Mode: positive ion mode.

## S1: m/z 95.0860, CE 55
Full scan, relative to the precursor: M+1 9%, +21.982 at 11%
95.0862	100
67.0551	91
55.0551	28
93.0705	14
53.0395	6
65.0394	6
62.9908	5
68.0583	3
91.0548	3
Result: Composition C7H11+; not identified further. Estimated probability 1.00. Observed at 0.0 min.
Fragment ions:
  m/z 53.0395 C4H5+
  m/z 55.0551 C4H7+
  m/z 65.0394 C5H5+
  m/z 67.0551 C5H7+
  m/z 95.0862 C7H11+ (precursor)

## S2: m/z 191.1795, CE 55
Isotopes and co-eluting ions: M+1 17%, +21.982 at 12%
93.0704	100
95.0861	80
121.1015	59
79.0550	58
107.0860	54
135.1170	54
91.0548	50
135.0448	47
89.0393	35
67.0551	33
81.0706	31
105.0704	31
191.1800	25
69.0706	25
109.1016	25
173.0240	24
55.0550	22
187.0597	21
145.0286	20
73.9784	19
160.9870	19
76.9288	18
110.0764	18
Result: Composition C14H23+; not identified further. Estimated probability 1.00. Observed at 0.1 min.
Fragment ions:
  m/z 55.0550 C4H7+
  m/z 67.0551 C5H7+
  m/z 69.0706 C5H9+
  m/z 79.0550 C6H7+
  m/z 81.0706 C6H9+
  m/z 91.0548 C7H7+
  m/z 93.0704 C7H9+
  m/z 95.0861 C7H11+
  m/z 105.0704 C8H9+
  m/z 107.0860 C8H11+
  m/z 109.1016 C8H13+
  m/z 121.1015 C9H13+
  m/z 135.1170 C10H15+
  m/z 191.1800 C14H23+ (precursor)

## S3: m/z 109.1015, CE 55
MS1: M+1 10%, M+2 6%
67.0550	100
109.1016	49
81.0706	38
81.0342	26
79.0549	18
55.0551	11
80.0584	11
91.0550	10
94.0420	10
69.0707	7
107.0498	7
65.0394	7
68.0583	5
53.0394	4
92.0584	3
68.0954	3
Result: Composition C8H13+; not identified further. Estimated probability 1.00. Observed at 0.1 min.
Fragment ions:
  m/z 55.0551 C4H7+
  m/z 65.0394 C5H5+
  m/z 67.0550 C5H7+
  m/z 69.0707 C5H9+
  m/z 79.0549 C6H7+
  m/z 81.0706 C6H9+
  m/z 109.1016 C8H13+ (precursor)

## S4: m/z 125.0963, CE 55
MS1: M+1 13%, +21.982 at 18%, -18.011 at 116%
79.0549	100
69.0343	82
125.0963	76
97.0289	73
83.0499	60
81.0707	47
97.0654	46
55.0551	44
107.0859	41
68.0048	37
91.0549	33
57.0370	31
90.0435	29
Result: Composition C8H13O+; not identified further. Estimated probability 0.99. Observed at 0.1 min.
Fragment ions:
  m/z 55.0551 C4H7+
  m/z 69.0343 C4H5O+
  m/z 79.0549 C6H7+
  m/z 81.0707 C6H9+
  m/z 83.0499 C5H7O+
  m/z 91.0549 C7H7+
  m/z 97.0654 C6H9O+
  m/z 107.0859 C8H11+
  m/z 125.0963 C8H13O+ (precursor)

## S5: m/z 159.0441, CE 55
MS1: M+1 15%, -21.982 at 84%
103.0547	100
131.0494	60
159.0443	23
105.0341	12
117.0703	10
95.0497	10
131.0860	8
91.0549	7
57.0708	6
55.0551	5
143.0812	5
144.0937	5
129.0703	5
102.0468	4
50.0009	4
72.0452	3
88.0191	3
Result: Composition C10H7O2+; not identified further. Estimated probability 1.00. Observed at 0.1 min.
Possible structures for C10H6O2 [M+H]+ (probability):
  1,4-Naphthoquinone, O=C1C=CC(=O)c2ccccc21, p=30%
  1,2-Naphthoquinone, O=C1C=Cc2ccccc2C1=O, p=21%
  3-methylideneindene-1,2-dione, C=C1C(=O)C(=O)c2ccccc21, p=3%
  other, p=46%
Fragment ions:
  m/z 103.0547 C8H7+
  m/z 105.0341 C7H5O+
  m/z 131.0494 C9H7O+
  m/z 159.0443 C10H7O2+ (precursor)

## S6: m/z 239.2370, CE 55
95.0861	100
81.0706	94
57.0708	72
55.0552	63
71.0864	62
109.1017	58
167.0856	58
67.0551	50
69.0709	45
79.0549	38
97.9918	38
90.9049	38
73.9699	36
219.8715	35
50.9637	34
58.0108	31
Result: Composition C16H31O+; not identified further. Estimated probability 0.99. Observed at 0.1 min.
Fragment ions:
  m/z 55.0552 C4H7+
  m/z 57.0708 C4H9+
  m/z 67.0551 C5H7+
  m/z 69.0709 C5H9+
  m/z 71.0864 C5H11+
  m/z 79.0549 C6H7+
  m/z 81.0706 C6H9+
  m/z 95.0861 C7H11+
  m/z 109.1017 C8H13+

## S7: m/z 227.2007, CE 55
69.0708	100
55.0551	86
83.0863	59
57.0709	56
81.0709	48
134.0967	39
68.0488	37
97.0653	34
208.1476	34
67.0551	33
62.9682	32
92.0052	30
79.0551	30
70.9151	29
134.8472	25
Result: Composition C14H27O2+; not identified further. Estimated probability 0.99. Observed at 0.1 min.
Possible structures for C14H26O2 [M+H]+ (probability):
  3,7-Dimethyloct-6-enyl butyrate, CCCC(=O)OCCC(C)CCC=C(C)C, p=28%
  9E-Dodecenyl acetate, CCC=CCCCCCCCCOC(C)=O, p=11%
  8E-Dodecenyl acetate, CCCC=CCCCCCCCOC(C)=O, p=9%
  7E-Dodecenyl acetate, CCCCC=CCCCCCCOC(C)=O, p=9%
  other, p=43%
Fragment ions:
  m/z 55.0551 C4H7+
  m/z 57.0709 C4H9+
  m/z 67.0551 C5H7+
  m/z 69.0708 C5H9+
  m/z 79.0551 C6H7+
  m/z 81.0709 C6H9+
  m/z 83.0863 C6H11+
  m/z 97.0653 C6H9O+

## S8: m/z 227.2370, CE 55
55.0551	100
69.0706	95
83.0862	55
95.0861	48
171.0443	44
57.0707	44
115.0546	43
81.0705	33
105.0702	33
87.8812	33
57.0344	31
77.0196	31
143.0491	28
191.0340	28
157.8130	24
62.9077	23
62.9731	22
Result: Composition C15H31O+; not identified further. Estimated probability 0.91. Observed at 0.3 min.
Fragment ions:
  m/z 55.0551 C4H7+
  m/z 57.0344 C3H5O+
  m/z 57.0707 C4H9+
  m/z 69.0706 C5H9+
  m/z 81.0705 C6H9+
  m/z 83.0862 C6H11+
  m/z 95.0861 C7H11+

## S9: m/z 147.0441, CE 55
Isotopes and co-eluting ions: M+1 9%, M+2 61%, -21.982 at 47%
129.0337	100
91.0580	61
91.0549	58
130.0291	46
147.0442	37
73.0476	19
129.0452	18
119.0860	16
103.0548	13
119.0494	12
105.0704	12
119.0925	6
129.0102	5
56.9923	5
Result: Composition C9H7O2+; not identified further. Estimated probability 0.99. Observed at 0.3 min.
Fragment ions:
  m/z 91.0549 C7H7+
  m/z 103.0548 C8H7+
  m/z 119.0494 C8H7O+
  m/z 129.0337 C9H5O+
  m/z 147.0442 C9H7O2+ (precursor)

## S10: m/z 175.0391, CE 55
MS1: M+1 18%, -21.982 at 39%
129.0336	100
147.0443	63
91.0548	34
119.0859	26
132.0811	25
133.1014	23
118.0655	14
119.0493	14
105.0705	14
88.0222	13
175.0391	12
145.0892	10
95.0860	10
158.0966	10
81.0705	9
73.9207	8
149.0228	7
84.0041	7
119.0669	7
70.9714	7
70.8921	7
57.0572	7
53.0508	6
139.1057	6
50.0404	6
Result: Composition C10H7O3+; not identified further. Estimated probability 0.99. Observed at 0.3 min.
Fragment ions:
  m/z 91.0548 C7H7+
  m/z 119.0493 C8H7O+
  m/z 129.0336 C9H5O+
  m/z 147.0443 C9H7O2+
  m/z 175.0391 C10H7O3+ (precursor)

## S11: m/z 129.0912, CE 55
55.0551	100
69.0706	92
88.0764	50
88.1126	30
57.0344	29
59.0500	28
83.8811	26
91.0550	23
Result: C7H13O2+; most likely C7H12O2 as [M+H]+. No structure assigned. Estimated probability 0.97. Observed at 0.3 min.
Possible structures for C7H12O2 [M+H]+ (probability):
  Cyclohexanecarboxylic acid, O=C(O)C1CCCCC1, p=6%
  5-propyloxolan-2-one, CCCC1CCC(=O)O1, p=4%
  other, p=90%
Fragment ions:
  m/z 55.0551 C4H7+
  m/z 57.0344 C3H5O+
  m/z 59.0500 C3H7O+
  m/z 69.0706 C5H9+

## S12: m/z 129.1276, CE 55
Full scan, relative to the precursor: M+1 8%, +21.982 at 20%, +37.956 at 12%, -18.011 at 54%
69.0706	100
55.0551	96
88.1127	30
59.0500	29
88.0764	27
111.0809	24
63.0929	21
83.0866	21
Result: C8H17O+; most likely C8H16O as [M+H]+. No structure assigned. Class: Organooxygen compounds. Estimated probability 0.92. Observed at 0.4 min.
Possible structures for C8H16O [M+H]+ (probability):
  1-Octen-3-ol, C=CC(O)CCCCC, p=23%
  2-Octanone, CCCCCCC(C)=O, p=7%
  5-Methylheptan-2-one, CCC(C)CCC(C)=O, p=4%
  other, p=66%
Fragment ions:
  m/z 55.0551 C4H7+
  m/z 59.0500 C3H7O+
  m/z 69.0706 C5H9+
  m/z 83.0866 C6H11+

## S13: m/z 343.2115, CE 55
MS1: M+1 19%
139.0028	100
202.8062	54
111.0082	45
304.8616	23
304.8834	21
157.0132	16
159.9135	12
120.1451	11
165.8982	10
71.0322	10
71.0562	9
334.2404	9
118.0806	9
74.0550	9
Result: Composition C18H31O6+; not identified further. Class: Carboxylic acids and derivatives. Estimated probability 0.94. Observed at 0.4 min.
Possible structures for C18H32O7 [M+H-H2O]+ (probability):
  Tributyl citrate, CCCCOC(=O)CC(O)(CC(=O)OCCCC)C(=O)OCCCC, p=30%
  other, p=70%
Fragment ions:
  m/z 111.0082 C5H3O3+
  m/z 157.0132 C6H5O5+

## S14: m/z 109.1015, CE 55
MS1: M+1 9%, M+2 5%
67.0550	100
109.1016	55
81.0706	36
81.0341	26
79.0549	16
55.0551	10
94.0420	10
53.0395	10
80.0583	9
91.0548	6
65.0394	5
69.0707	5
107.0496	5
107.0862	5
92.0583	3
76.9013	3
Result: Composition C8H13+; not identified further. Estimated probability 1.00. Observed at 0.4 min.
Fragment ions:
  m/z 53.0395 C4H5+
  m/z 55.0551 C4H7+
  m/z 65.0394 C5H5+
  m/z 67.0550 C5H7+
  m/z 69.0707 C5H9+
  m/z 79.0549 C6H7+
  m/z 81.0706 C6H9+
  m/z 109.1016 C8H13+ (precursor)

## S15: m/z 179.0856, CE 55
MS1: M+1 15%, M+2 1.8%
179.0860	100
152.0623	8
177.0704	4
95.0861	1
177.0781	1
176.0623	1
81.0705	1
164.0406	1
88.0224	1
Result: Composition C14H11+; not identified further. May be an in-source fragment. Estimated probability 1.00. Observed at 0.4 min.
Fragment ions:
  m/z 152.0623 C12H8+•
  m/z 179.0860 C14H11+ (precursor)

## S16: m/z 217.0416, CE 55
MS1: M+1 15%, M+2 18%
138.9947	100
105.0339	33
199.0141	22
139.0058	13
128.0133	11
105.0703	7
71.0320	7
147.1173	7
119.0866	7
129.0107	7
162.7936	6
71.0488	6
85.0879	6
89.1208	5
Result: C13H10ClO+; most likely C13H9ClO as [M+H]+. No structure assigned. Estimated probability 0.98. Observed at 0.5 min.
Possible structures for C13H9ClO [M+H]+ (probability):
  4-Chlorobenzophenone, O=C(c1ccccc1)c1ccc(Cl)cc1, p=27%
  (3-chlorophenyl)-phenylmethanone, O=C(c1ccccc1)c1cccc(Cl)c1, p=10%
  2-Chlorobenzophenone, O=C(c1ccccc1)c1ccccc1Cl, p=9%
  other, p=54%
Fragment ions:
  m/z 105.0339 C7H5O+
  m/z 129.0107 C6H6ClO+
  m/z 138.9947 C7H4ClO+

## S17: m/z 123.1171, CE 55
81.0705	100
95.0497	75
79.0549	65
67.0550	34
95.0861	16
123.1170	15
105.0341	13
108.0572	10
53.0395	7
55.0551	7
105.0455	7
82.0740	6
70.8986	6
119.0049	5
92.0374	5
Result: Composition C9H15+; not identified further. Estimated probability 0.98. Observed at 0.5 min.
Fragment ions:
  m/z 53.0395 C4H5+
  m/z 55.0551 C4H7+
  m/z 67.0550 C5H7+
  m/z 79.0549 C6H7+
  m/z 81.0705 C6H9+
  m/z 95.0861 C7H11+
  m/z 123.1170 C9H15+ (precursor)

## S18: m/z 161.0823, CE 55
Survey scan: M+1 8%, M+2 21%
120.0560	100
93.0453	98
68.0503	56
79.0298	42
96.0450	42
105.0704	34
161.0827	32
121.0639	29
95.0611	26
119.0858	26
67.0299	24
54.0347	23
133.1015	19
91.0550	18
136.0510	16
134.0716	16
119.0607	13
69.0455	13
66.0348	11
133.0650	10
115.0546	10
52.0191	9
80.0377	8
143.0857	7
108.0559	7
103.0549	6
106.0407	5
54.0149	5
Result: Composition C8H9N4+; not identified further. Estimated probability 1.00. Observed at 0.5 min.
Fragment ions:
  m/z 52.0191 C3H2N+
  m/z 54.0347 C3H4N+
  m/z 66.0348 C4H4N+
  m/z 67.0299 C3H3N2+
  m/z 68.0503 C4H6N+
  m/z 69.0455 C3H5N2+
  m/z 79.0298 C4H3N2+
  m/z 93.0453 C5H5N2+
  m/z 95.0611 C5H7N2+
  m/z 106.0407 C5H4N3+
  m/z 108.0559 C5H6N3+
  m/z 119.0607 C7H7N2+
  m/z 120.0560 C6H6N3+
  m/z 121.0639 C6H7N3+•
  m/z 133.0650 C7H7N3+•
  m/z 134.0716 C7H8N3+
  m/z 161.0827 C8H9N4+ (precursor)

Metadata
Species: Bacteroides fragilis
Instrument: Thermo Q-Exactive HF
Study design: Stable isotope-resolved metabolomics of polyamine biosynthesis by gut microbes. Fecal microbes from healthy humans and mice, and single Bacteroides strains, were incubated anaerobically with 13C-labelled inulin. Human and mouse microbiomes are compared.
Run details: time: 24 h; treatment: 13C-labelled inulin tracer; strain: ATCC 25285; material: microbial cells; method: Fmoc-derivatization-LC-HRMS
Data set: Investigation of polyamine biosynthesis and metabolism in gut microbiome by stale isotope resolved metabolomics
